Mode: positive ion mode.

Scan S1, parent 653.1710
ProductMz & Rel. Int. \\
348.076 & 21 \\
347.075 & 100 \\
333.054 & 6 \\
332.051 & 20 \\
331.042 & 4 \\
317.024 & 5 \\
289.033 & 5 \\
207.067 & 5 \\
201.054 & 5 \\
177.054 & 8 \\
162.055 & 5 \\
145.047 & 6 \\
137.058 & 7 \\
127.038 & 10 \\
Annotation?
The ion is C29H33O17+. Elutes at 3.0 min.
Assigned peaks: 127.038 C6H7O3+; 137.058 C8H9O2+; 177.054 C10H9O3+; 201.054 C12H9O3+; 289.033 C14H9O7+; 331.042 C16H11O8+; 332.051 C16H12O8+•; 347.075 C17H15O8+

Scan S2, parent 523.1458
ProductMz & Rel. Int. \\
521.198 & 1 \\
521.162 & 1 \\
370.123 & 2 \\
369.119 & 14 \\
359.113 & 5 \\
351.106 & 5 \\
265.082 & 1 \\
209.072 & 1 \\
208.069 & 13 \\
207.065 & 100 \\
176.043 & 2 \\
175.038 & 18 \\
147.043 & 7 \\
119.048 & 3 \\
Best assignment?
Likely formula C24H26O13 ([M+H]+, ion C24H27O13+). Likely class: Organooxygen compounds. Elutes at 3.0 min.
Assigned peaks: 147.043 C9H7O2+; 175.038 C10H7O3+; 207.065 C11H11O4+; 351.106 C17H19O8+; 359.113 C19H19O7+; 369.119 C17H21O9+

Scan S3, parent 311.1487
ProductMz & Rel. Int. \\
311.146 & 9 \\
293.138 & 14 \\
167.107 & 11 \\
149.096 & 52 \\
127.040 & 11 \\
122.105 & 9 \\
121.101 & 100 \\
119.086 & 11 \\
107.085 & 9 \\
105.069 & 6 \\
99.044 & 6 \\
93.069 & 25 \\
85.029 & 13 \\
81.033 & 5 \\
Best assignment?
The ion is C16H23O6+. Elutes at 3.1 min.
Assigned peaks: 81.033 C5H5O+; 85.029 C4H5O2+; 93.069 C7H9+; 99.044 C5H7O2+; 105.069 C8H9+; 107.085 C8H11+; 119.086 C9H11+; 121.101 C9H13+; 149.096 C10H13O+; 167.107 C10H15O2+; 293.138 C16H21O5+; 311.146 precursor

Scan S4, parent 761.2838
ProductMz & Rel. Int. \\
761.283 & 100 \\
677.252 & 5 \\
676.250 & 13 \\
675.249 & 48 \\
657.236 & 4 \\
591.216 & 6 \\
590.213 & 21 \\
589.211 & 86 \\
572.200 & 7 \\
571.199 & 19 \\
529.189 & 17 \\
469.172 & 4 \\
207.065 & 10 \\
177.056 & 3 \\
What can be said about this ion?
Not annotated. Elutes at 3.2 min.

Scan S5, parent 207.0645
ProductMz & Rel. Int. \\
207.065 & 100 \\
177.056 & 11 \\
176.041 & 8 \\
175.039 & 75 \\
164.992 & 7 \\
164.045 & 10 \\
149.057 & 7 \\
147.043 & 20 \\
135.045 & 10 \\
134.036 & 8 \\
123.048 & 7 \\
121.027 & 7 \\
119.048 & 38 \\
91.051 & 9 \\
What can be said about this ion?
The ion is C11H11O4+. May be an in-source fragment. Elutes at 3.2 min.
Assigned peaks: 119.048 C8H7O+; 121.027 C7H5O2+; 134.036 C8H6O2+•; 147.043 C9H7O2+; 164.045 C9H8O3+•; 175.039 C10H7O3+; 207.065 precursor

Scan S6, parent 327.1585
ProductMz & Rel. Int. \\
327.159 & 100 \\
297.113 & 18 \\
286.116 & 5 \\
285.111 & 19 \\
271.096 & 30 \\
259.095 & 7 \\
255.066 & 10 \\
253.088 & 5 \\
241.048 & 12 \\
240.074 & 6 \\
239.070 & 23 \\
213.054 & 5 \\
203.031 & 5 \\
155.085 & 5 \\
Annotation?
Likely formula C20H22O4 ([M+H]+, ion C20H23O4+). Elutes at 3.2 min.
Assigned peaks: 155.085 C12H11+; 213.054 C13H9O3+; 239.070 C15H11O3+; 241.048 C14H9O4+; 259.095 C15H15O4+; 271.096 C16H15O4+; 285.111 C17H17O4+; 297.113 C18H17O4+; 327.159 precursor
Structure candidates for C20H22O4 [M+H]+, most likely first: Dentatin, C=CC(C)(C)c1c2c(c(OC)c3ccc(=O)oc13)C=CC(C)(C)O2 0.29; C=CC(C)(C)c1c(OC)c2c(c3ccc(=O)oc13)OC(C)(C)C=C2 0.17; not listed 0.54

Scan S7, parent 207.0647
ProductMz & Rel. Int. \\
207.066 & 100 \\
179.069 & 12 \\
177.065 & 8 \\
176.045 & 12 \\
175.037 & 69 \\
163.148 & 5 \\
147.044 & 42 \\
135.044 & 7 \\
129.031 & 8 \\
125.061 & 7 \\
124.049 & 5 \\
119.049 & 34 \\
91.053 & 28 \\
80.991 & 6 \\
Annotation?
The ion is C11H11O4+. Likely class: Cinnamic acids and derivatives. May be an in-source fragment. Elutes at 3.2 min.
Assigned peaks: 91.053 C7H7+; 119.049 C8H7O+; 135.044 C8H7O2+; 147.044 C9H7O2+; 175.037 C10H7O3+; 179.069 C10H11O3+; 207.066 precursor

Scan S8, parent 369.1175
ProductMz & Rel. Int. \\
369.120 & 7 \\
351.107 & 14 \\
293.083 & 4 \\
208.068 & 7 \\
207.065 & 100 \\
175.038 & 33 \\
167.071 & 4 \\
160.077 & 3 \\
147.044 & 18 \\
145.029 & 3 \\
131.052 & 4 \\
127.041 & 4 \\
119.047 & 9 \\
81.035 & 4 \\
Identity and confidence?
The ion is C17H21O9+. Likely class: Cinnamic acids and derivatives. Elutes at 3.2 min.
Assigned peaks: 147.044 C9H7O2+; 175.038 C10H7O3+; 207.065 C11H11O4+; 351.107 C17H19O8+; 369.120 precursor

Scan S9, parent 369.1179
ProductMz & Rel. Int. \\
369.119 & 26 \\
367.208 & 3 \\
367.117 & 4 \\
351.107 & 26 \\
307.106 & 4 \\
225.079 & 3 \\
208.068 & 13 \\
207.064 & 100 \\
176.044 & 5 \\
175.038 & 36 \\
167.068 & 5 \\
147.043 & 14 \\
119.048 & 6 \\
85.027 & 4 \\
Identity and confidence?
The ion is C17H21O9+. Likely class: Cinnamic acids and derivatives. Elutes at 3.3 min.
Assigned peaks: 119.048 C8H7O+; 147.043 C9H7O2+; 175.038 C10H7O3+; 207.064 C11H11O4+; 351.107 C17H19O8+

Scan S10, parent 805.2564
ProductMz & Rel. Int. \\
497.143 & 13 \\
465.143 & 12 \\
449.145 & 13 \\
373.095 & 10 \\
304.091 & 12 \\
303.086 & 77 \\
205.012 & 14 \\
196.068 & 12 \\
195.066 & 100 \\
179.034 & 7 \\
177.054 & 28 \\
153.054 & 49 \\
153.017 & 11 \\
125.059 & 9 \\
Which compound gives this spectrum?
Unknown. Elutes at 3.3 min.

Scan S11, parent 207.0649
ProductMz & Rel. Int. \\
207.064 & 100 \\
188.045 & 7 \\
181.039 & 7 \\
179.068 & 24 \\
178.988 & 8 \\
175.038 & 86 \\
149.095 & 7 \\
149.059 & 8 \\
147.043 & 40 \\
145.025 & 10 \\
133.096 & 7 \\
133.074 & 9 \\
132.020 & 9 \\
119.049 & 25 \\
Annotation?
The ion is C11H11O4+. Likely class: Cinnamic acids and derivatives. Elutes at 3.4 min.
Assigned peaks: 119.049 C8H7O+; 147.043 C9H7O2+; 149.059 C9H9O2+; 175.038 C10H7O3+; 179.068 C10H11O3+; 207.064 precursor

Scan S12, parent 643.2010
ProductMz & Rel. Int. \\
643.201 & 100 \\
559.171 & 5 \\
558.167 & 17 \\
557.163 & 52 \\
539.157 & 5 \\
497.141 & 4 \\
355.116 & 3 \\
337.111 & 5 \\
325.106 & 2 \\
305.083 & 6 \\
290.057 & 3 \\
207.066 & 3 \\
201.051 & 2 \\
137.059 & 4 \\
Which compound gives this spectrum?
C30H36O14, [M+Na]+: COc1cc(C2Oc3c(OC)cc(C=CC(=O)OCC4OC(OC(C)(C)C(=O)O)C(O)C(O)C4O)cc3C2CO)ccc1O or an isomer (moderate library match). Compound class: Phenylpropanoids and polyketides > 2-arylbenzofuran flavonoids. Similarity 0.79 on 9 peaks. Elutes at 3.5 min.
Assigned peaks: 137.059 C8H9O2+; 201.051 C10H10NaO3+; 305.083 C10H18NaO9+; 643.201 precursor

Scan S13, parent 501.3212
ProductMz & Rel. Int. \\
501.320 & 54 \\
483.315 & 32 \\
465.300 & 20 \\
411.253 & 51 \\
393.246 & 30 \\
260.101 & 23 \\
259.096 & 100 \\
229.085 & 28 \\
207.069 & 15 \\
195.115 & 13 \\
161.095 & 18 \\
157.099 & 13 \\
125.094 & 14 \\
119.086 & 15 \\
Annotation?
The ion is C30H45O6+. Elutes at 3.7 min.
Assigned peaks: 119.086 C9H11+; 125.094 C8H13O+; 161.095 C11H13O+; 195.115 C15H15+; 229.085 C14H13O3+; 259.096 C15H15O4+; 411.253 C26H35O4+; 465.300 C30H41O4+; 501.320 precursor
Structure candidates for C30H44O6 [M+H]+, most likely first: CC(CC(O)C(O)C(C)(C)O)C1=C2C=CC3C4(C)CCC(=O)C(C)(C)C4CC(=O)C3(C)C2(C)CC1=O 0.06; Globostellatic acid L, M, CC(C=CC(O)C(C)(C)O)=CC=CC(C)=C1C(=O)CC2C1(C)CCC1C2(C)CCC(O)C1(C)C(=O)O 0.04; not listed 0.90

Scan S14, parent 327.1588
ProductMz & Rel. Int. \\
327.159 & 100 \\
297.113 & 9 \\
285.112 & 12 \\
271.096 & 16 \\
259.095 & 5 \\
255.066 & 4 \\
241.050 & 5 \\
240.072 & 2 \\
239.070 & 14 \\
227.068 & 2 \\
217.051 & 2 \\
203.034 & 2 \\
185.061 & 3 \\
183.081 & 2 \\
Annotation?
Likely formula C20H22O4 ([M+H]+, ion C20H23O4+). Elutes at 3.7 min.
Assigned peaks: 183.081 C13H11O+; 203.034 C11H7O4+; 227.068 C14H11O3+; 239.070 C15H11O3+; 241.050 C14H9O4+; 255.066 C15H11O4+; 259.095 C15H15O4+; 271.096 C16H15O4+; 285.112 C17H17O4+; 327.159 precursor
Structure candidates for C20H22O4 [M+H]+, most likely first: Dentatin, C=CC(C)(C)c1c2c(c(OC)c3ccc(=O)oc13)C=CC(C)(C)O2 0.29; C=CC(C)(C)c1c(OC)c2c(c3ccc(=O)oc13)OC(C)(C)C=C2 0.17; not listed 0.54

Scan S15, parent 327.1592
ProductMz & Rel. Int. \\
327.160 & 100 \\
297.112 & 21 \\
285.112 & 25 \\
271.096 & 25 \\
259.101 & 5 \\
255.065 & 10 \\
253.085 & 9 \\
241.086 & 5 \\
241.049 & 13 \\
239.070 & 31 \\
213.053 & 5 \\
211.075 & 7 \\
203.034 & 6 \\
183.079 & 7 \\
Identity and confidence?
Likely formula C20H22O4 ([M+H]+, ion C20H23O4+). Elutes at 3.8 min.
Assigned peaks: 183.079 C13H11O+; 203.034 C11H7O4+; 211.075 C14H11O2+; 213.053 C13H9O3+; 239.070 C15H11O3+; 241.049 C14H9O4+; 241.086 C15H13O3+; 253.085 C16H13O3+; 255.065 C15H11O4+; 271.096 C16H15O4+; 285.112 C17H17O4+; 297.112 C18H17O4+; 327.160 precursor
Structure candidates for C20H22O4 [M+H]+, most likely first: Dentatin, C=CC(C)(C)c1c2c(c(OC)c3ccc(=O)oc13)C=CC(C)(C)O2 0.29; C=CC(C)(C)c1c(OC)c2c(c3ccc(=O)oc13)OC(C)(C)C=C2 0.17; not listed 0.54

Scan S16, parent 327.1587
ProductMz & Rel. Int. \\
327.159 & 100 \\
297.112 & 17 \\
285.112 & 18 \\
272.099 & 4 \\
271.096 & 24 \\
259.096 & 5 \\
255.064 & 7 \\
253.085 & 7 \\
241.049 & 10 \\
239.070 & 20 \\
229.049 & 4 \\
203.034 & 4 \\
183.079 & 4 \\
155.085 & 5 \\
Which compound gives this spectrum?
Likely formula C20H22O4 ([M+H]+, ion C20H23O4+). Elutes at 3.8 min.
Assigned peaks: 155.085 C12H11+; 183.079 C13H11O+; 203.034 C11H7O4+; 229.049 C13H9O4+; 239.070 C15H11O3+; 241.049 C14H9O4+; 253.085 C16H13O3+; 255.064 C15H11O4+; 259.096 C15H15O4+; 271.096 C16H15O4+; 285.112 C17H17O4+; 297.112 C18H17O4+; 327.159 precursor
Structure candidates for C20H22O4 [M+H]+, most likely first: Dentatin, C=CC(C)(C)c1c2c(c(OC)c3ccc(=O)oc13)C=CC(C)(C)O2 0.29; C=CC(C)(C)c1c(OC)c2c(c3ccc(=O)oc13)OC(C)(C)C=C2 0.17; not listed 0.54

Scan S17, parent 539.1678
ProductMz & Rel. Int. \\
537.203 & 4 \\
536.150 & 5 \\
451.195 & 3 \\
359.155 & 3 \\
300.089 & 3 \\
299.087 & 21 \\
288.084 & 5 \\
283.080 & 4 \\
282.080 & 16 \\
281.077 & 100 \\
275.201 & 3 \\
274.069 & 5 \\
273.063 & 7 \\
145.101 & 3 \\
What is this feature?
The ion is C30H28NaO8+. Elutes at 3.9 min.
Assigned peaks: 281.077 C15H14NaO4+; 299.087 C15H16NaO5+

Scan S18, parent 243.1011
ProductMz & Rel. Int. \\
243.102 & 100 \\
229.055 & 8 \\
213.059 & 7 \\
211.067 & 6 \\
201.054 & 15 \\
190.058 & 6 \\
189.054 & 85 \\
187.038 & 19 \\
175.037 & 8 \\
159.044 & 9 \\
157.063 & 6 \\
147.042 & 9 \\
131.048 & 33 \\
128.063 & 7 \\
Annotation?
The ion is C15H15O3+. Likely class: Coumarins and derivatives. Elutes at 3.9 min.
Assigned peaks: 131.048 C9H7O+; 147.042 C9H7O2+; 159.044 C10H7O2+; 187.038 C11H7O3+; 189.054 C11H9O3+; 201.054 C12H9O3+; 243.102 precursor

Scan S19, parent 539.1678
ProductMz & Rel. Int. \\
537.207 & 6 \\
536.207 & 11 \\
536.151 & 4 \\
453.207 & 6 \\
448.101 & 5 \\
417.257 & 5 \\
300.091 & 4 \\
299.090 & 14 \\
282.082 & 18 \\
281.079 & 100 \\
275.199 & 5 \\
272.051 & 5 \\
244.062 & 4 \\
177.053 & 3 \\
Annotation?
The ion is C30H28NaO8+. Elutes at 4.0 min.

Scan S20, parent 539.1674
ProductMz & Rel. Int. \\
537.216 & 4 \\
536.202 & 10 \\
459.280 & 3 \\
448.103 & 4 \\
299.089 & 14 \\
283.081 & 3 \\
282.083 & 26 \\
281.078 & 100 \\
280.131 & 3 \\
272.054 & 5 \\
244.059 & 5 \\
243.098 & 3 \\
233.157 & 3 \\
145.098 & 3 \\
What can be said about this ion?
The ion is C30H28NaO8+. Elutes at 4.0 min.

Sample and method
Source: Citrus sinensis
Mass spectrometer: maXis 4G
Preparation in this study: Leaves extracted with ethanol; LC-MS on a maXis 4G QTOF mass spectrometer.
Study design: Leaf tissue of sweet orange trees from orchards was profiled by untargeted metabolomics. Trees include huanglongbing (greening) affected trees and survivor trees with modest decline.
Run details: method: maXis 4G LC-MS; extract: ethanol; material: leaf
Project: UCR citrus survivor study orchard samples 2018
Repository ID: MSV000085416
